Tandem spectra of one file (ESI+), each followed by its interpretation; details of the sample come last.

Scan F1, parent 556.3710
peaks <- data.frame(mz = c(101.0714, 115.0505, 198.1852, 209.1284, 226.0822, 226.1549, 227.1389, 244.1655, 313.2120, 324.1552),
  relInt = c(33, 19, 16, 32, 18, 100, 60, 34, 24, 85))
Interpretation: C27H50N5O7+; most likely C27H49N5O7 as [M+H]+. No structure assigned. Elutes at 36.4 min.
Structure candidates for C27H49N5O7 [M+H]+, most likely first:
  CCCCCCCCCC(O)CC(=O)NC(CC(N)=O)C(=O)NC(CCC(N)=O)C(=O)NC(C=O)CC(C)C (0.46)
  CC(C)CC(C=O)NC(=O)C(CCC(N)=O)NC(=O)C(CC(N)=O)NC(=O)CCCCCCCCCCCO (0.07)
  CCCCCCCCCCC(O)C(=O)NC(CC(N)=O)C(=O)NC(CCC(N)=O)C(=O)NC(C=O)CC(C)C (0.05)
  other (0.42)

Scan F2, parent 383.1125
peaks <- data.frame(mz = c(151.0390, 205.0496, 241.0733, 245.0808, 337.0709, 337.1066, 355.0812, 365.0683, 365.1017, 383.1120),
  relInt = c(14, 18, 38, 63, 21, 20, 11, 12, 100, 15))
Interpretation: Peaks explained: 365.1017 C21H17O6+, 337.1066 C20H17O5+, 337.0709 C19H13O6+, 245.0808 C14H13O4+, 205.0496 C11H9O4+, 151.0390 C8H7O3+. C21H19O7+; most likely C21H18O7 as [M+H]+. No structure assigned. Elutes at 36.4 min.

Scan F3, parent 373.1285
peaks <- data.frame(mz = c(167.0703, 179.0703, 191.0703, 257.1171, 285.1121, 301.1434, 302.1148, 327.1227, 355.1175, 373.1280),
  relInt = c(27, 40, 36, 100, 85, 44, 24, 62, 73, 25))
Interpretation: Assigned ions: 355.1175 C20H19O6+, 285.1121 C17H17O4+, 257.1171 C16H17O3+. C20H21O7+ fits the precursor and fragments; [M+H]+ of C20H20O7. Structure not assigned. Elutes at 36.5 min.

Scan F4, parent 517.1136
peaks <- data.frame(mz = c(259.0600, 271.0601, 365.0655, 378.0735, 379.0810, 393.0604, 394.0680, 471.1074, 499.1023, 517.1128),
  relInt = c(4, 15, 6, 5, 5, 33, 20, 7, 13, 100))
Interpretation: Formula only (level 4): ion C28H21O10+; adduct uncertain. Elutes at 36.5 min.

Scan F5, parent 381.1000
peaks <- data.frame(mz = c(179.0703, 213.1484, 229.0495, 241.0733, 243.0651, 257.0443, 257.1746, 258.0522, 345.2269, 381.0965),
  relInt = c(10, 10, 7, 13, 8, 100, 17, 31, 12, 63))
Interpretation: No annotation. Elutes at 36.5 min.

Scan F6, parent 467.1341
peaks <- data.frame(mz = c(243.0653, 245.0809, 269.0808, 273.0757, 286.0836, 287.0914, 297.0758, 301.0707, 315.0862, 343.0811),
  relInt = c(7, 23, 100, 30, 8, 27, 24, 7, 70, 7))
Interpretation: Ion formula probably C25H23O9+. Elutes at 36.5 min.

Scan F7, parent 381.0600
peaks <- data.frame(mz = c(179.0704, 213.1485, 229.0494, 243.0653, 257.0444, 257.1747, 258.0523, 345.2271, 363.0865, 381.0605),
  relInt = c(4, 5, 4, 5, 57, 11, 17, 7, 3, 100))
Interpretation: Unassigned. Elutes at 36.5 min.

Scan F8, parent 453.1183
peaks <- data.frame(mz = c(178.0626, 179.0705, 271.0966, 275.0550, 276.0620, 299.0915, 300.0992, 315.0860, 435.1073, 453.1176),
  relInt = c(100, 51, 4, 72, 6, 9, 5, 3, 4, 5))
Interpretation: Main product ions: 435.1073 C24H19O8+, 299.0915 C17H15O5+, 275.0550 C14H11O6+, 179.0705 C10H11O3+. Composition C24H21O9+; not identified further. Elutes at 36.6 min.

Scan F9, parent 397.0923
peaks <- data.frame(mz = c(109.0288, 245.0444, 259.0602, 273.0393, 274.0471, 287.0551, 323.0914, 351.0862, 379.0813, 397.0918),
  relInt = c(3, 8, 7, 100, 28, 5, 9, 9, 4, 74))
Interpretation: Composition C21H17O8+; not identified further. Elutes at 36.6 min.

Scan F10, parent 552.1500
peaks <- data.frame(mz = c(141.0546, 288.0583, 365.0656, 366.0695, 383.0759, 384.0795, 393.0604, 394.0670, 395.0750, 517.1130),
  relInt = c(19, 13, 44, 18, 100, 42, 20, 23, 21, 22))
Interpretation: Unknown. Elutes at 36.6 min.

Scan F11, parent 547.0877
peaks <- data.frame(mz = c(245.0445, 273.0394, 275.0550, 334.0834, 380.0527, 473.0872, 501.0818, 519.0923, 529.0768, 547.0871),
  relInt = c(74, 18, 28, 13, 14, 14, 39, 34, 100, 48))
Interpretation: Composition C28H19O12+; not identified further. Elutes at 36.7 min.

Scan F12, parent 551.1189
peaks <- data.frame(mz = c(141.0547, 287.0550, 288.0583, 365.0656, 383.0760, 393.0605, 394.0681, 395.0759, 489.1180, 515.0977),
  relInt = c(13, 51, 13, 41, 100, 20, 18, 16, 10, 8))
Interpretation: Composition C28H23O12+; not identified further. Elutes at 36.7 min.

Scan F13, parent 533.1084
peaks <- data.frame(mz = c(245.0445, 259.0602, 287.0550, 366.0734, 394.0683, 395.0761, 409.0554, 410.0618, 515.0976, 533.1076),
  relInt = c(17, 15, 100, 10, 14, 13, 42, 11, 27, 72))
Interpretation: Assigned ions: 515.0976 C28H19O10+, 409.0554 C21H13O9+, 395.0761 C21H15O8+, 287.0550 C15H11O6+, 259.0602 C14H11O5+, 245.0445 C13H9O5+. C28H21O11+; most likely C28H20O11 as [M+H]+. No structure assigned. Elutes at 36.7 min.
Structure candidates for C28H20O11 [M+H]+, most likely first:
  CC1CC(=O)c2c(cc3c(-c4c(O)cc(O)c5c(O)c6c(=O)cc(CO)oc6cc45)c(O)cc(O)c3c2O)O1 (0.17)
  other (0.83)

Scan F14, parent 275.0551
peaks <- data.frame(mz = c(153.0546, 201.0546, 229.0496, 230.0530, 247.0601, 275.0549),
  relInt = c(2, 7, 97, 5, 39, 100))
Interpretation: Composition C14H11O6+; not identified further. Elutes at 36.7 min.

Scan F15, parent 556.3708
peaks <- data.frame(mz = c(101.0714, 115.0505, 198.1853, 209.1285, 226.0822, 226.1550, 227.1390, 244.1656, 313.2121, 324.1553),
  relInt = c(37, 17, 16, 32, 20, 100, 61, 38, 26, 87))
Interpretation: C27H50N5O7+; most likely C27H49N5O7 as [M+H]+. No structure assigned. Elutes at 36.7 min.
Structure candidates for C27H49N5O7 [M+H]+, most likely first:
  CCCCCCCCCC(O)CC(=O)NC(CC(N)=O)C(=O)NC(CCC(N)=O)C(=O)NC(C=O)CC(C)C (0.46)
  CC(C)CC(C=O)NC(=O)C(CCC(N)=O)NC(=O)C(CC(N)=O)NC(=O)CCCCCCCCCCCO (0.07)
  CCCCCCCCCCC(O)C(=O)NC(CC(N)=O)C(=O)NC(CCC(N)=O)C(=O)NC(C=O)CC(C)C (0.05)
  other (0.42)

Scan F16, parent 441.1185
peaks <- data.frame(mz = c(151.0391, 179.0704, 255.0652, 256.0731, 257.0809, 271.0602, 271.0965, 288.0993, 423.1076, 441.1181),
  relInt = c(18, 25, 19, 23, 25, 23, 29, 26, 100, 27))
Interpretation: Fragments: 423.1076 C23H19O8+, 271.0965 C16H15O4+, 257.0809 C15H13O4+, 179.0704 C10H11O3+. Composition C23H21O9+; not identified further. Elutes at 36.7 min.

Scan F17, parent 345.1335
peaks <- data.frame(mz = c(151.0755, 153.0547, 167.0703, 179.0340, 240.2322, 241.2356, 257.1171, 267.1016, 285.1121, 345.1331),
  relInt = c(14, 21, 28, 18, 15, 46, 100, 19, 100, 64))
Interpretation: Composition C19H21O6+; not identified further. Elutes at 36.7 min.

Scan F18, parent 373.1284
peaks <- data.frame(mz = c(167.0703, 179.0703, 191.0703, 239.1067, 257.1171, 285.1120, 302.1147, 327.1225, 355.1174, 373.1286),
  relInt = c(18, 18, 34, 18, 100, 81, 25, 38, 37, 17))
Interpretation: Fragment formulas: 285.1120 C17H17O4+, 257.1171 C16H17O3+. Composition C20H21O7+; not identified further. Elutes at 36.8 min.

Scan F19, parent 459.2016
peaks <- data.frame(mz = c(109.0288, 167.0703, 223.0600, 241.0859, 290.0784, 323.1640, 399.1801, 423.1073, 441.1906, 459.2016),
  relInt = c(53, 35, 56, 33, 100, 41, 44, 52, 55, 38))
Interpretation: Main product ions: 441.1906 C25H29O7+, 399.1801 C23H27O6+, 323.1640 C21H23O3+, 223.0600 C11H11O5+, 167.0703 C9H11O3+, 109.0288 C6H5O2+. Composition C25H31O8+; not identified further. Elutes at 36.8 min.

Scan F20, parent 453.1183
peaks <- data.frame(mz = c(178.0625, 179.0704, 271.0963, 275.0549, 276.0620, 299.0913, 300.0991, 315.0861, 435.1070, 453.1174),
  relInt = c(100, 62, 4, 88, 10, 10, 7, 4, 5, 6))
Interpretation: Composition C24H21O9+; not identified further. Elutes at 36.9 min.

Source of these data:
Source: Aspergillus nidulans
Mass spectrometer: Q Exactive
Preparation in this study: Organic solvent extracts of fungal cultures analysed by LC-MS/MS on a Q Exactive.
Genotype: rpdA knockdown
Strain: FGSC A4
Extract: organic solvent extract
Study: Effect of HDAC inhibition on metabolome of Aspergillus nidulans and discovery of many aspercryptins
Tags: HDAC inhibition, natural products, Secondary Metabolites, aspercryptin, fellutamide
